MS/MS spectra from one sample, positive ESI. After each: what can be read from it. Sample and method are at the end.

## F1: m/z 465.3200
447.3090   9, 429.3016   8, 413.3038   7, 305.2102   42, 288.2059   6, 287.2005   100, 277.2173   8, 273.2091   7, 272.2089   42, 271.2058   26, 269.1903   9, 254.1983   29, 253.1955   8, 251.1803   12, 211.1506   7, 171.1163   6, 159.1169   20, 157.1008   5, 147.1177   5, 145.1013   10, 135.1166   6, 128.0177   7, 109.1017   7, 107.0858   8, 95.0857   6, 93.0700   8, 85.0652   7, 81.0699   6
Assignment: Composition C27H45O6+; not identified further. Elutes at 5.1 min.
Annotated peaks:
  81.0699: C6H9+
  85.0652: C5H9O+
  93.0700: C7H9+
  95.0857: C7H11+
  107.0858: C8H11+
  109.1017: C8H13+
  135.1166: C10H15+
  145.1013: C11H13+
  147.1177: C11H15+
  157.1008: C12H13+
  159.1169: C12H15+
  171.1163: C13H15+
  251.1803: C19H23+
  253.1955: C19H25+
  271.2058: C19H27O+
  277.2173: C18H29O2+
  287.2005: C19H27O2+
  305.2102: C19H29O3+
  429.3016: C27H41O4+
  447.3090: C27H43O5+

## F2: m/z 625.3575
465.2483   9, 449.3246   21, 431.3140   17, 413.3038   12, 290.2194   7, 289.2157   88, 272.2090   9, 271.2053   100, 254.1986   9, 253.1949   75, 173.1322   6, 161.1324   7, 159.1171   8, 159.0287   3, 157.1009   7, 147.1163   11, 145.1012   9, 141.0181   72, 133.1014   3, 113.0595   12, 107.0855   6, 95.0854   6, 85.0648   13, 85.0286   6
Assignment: Ion C33H53O11+, likely [M+H]+ of C33H52O11; structure open. Likely class: Steroids and steroid derivatives. Elutes at 5.2 min.
Annotated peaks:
  85.0286: C4H5O2+
  85.0648: C5H9O+
  95.0854: C7H11+
  107.0855: C8H11+
  113.0595: C6H9O2+
  141.0181: C6H5O4+
  145.1012: C11H13+
  147.1163: C11H15+
  157.1009: C12H13+
  159.1171: C12H15+
  161.1324: C12H17+
  173.1322: C13H17+
  253.1949: C19H25+
  271.2053: C19H27O+
  289.2157: C19H29O2+
  413.3038: C27H41O3+
  431.3140: C27H43O4+
  449.3246: C27H45O5+
  465.2483: C25H37O8+

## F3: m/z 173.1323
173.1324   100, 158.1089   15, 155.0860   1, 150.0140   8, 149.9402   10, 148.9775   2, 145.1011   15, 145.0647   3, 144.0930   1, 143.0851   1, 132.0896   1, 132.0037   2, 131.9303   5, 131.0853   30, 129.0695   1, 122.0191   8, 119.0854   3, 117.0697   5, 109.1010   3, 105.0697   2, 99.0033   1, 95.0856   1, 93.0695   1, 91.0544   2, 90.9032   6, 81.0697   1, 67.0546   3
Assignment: Composition C13H17+; not identified further. Elutes at 5.0 min.
Annotated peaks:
  67.0546: C5H7+
  91.0544: C7H7+
  105.0697: C8H9+
  109.1010: C8H13+
  117.0697: C9H9+
  119.0854: C9H11+
  131.0853: C10H11+
  143.0851: C11H11+
  145.1011: C11H13+
  158.1089: C12H14+•
  173.1324: C13H17+ precursor
Structure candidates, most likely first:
  4,6,7-trimethyl-1,2,3,4-tetrahydronaphthalen-1-ol, Cc1cc2c(cc1C)C(O)CCC2C as [M+H-H2O]+, p=0.10
  2,2,4,7-tetramethyl-1,3-dihydroinden-1-ol, Cc1ccc(C)c2c1CC(C)(C)C2O as [M+H-H2O]+, p=0.04
  1,1,6-Trimethyl-1,2-dihydronaphthalene, Cc1ccc2c(c1)C=CCC2(C)C as [M+H]+, p=0.03
  something else, p=0.83

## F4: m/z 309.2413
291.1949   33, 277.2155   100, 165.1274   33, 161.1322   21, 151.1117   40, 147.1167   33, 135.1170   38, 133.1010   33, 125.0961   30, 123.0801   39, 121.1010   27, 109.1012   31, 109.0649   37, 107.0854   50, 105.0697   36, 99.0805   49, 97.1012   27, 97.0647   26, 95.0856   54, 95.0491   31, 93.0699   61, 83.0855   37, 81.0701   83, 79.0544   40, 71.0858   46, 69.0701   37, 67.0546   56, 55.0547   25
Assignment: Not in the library, but it fragments like FA 18:3;O offset by +14.0157 = +CH2. That gives C19H32O3 ([M+H]+). Most simply one more CH2 (methylated form or homolog), position undetermined. Treat the relationship as a lead only. Elutes at 5.1 min.
Annotated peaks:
  55.0547: C4H7+
  67.0546: C5H7+
  69.0701: C5H9+
  71.0858: C5H11+
  79.0544: C6H7+
  81.0701: C6H9+
  83.0855: C6H11+
  93.0699: C7H9+
  95.0491: C6H7O+
  95.0856: C7H11+
  97.0647: C6H9O+
  97.1012: C7H13+
  99.0805: C6H11O+
  105.0697: C8H9+
  107.0854: C8H11+
  109.0649: C7H9O+
  109.1012: C8H13+
  121.1010: C9H13+
  123.0801: C8H11O+
  125.0961: C8H13O+
  133.1010: C10H13+
  135.1170: C10H15+
  147.1167: C11H15+
  151.1117: C10H15O+
  161.1322: C12H17+
  165.1274: C11H17O+
  277.2155: C18H29O2+

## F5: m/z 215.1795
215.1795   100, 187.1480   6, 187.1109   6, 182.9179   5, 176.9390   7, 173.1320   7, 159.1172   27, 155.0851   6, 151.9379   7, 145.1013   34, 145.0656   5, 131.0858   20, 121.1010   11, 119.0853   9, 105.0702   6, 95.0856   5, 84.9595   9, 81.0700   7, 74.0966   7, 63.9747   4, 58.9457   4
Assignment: Composition C16H23+; not identified further. Elutes at 5.2 min.
Annotated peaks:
  81.0700: C6H9+
  95.0856: C7H11+
  105.0702: C8H9+
  119.0853: C9H11+
  121.1010: C9H13+
  131.0858: C10H11+
  145.1013: C11H13+
  159.1172: C12H15+
  173.1320: C13H17+
  187.1480: C14H19+
  215.1795: C16H23+ precursor

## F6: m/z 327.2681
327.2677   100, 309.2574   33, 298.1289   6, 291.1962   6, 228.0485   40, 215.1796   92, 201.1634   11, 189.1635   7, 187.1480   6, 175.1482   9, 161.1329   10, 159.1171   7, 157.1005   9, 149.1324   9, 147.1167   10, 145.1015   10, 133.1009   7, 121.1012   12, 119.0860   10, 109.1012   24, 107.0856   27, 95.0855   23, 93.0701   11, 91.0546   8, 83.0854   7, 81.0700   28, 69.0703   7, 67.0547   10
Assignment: Composition C23H35O+; not identified further. Elutes at 5.1 min.
Annotated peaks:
  67.0547: C5H7+
  69.0703: C5H9+
  81.0700: C6H9+
  83.0854: C6H11+
  91.0546: C7H7+
  93.0701: C7H9+
  95.0855: C7H11+
  107.0856: C8H11+
  109.1012: C8H13+
  119.0860: C9H11+
  121.1012: C9H13+
  133.1009: C10H13+
  145.1015: C11H13+
  147.1167: C11H15+
  149.1324: C11H17+
  157.1005: C12H13+
  159.1171: C12H15+
  161.1329: C12H17+
  175.1482: C13H19+
  187.1480: C14H19+
  189.1635: C14H21+
  201.1634: C15H21+
  215.1796: C16H23+
  309.2574: C23H33+
  327.2677: C23H35O+ precursor

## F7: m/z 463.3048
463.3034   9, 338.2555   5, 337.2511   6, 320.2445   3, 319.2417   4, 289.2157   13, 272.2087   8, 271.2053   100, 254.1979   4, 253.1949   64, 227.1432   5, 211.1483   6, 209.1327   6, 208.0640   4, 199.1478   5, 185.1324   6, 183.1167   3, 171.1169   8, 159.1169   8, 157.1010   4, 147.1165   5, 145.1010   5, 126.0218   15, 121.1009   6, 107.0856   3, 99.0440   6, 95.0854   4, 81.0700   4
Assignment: Ion C27H43O6+, likely [M+H]+ of C27H42O6; structure open. Elutes at 5.1 min.
Annotated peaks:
  81.0700: C6H9+
  99.0440: C5H7O2+
  121.1009: C9H13+
  145.1010: C11H13+
  147.1165: C11H15+
  157.1010: C12H13+
  159.1169: C12H15+
  171.1169: C13H15+
  185.1324: C14H17+
  199.1478: C15H19+
  209.1327: C16H17+
  211.1483: C16H19+
  227.1432: C16H19O+
  253.1949: C19H25+
  271.2053: C19H27O+
  289.2157: C19H29O2+
  319.2417: C24H31+
  337.2511: C24H33O+
  463.3034: C27H43O6+ precursor

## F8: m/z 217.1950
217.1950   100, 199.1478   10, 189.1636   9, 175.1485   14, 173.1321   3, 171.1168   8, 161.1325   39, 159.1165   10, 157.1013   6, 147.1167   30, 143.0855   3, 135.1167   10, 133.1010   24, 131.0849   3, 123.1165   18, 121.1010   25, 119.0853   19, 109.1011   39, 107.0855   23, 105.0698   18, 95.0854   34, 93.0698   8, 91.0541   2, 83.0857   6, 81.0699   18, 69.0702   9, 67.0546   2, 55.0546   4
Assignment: Composition C16H25+; not identified further. Elutes at 5.1 min.
Annotated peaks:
  55.0546: C4H7+
  67.0546: C5H7+
  69.0702: C5H9+
  81.0699: C6H9+
  83.0857: C6H11+
  91.0541: C7H7+
  93.0698: C7H9+
  95.0854: C7H11+
  105.0698: C8H9+
  107.0855: C8H11+
  109.1011: C8H13+
  119.0853: C9H11+
  121.1010: C9H13+
  123.1165: C9H15+
  131.0849: C10H11+
  133.1010: C10H13+
  135.1167: C10H15+
  147.1167: C11H15+
  159.1165: C12H15+
  161.1325: C12H17+
  173.1321: C13H17+
  175.1485: C13H19+
  189.1636: C14H21+
  217.1950: C16H25+ precursor

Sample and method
Source: Mus musculus
Acquired on: Q Exactive
Sample: extract: methanol-water (1:1); sleep: ad libitum; time: post stress; treatment: BBS (control); latitude and longitude as deposited: 42.06 N, 87.67 W; strain: C57BL/6N; material: stool; method: C18 reverse phase, positive mode, Q Exactive
Data set: ONR Primary - Stool
Tags: sleep, GNPS, ONR, Stool, Metabolomics
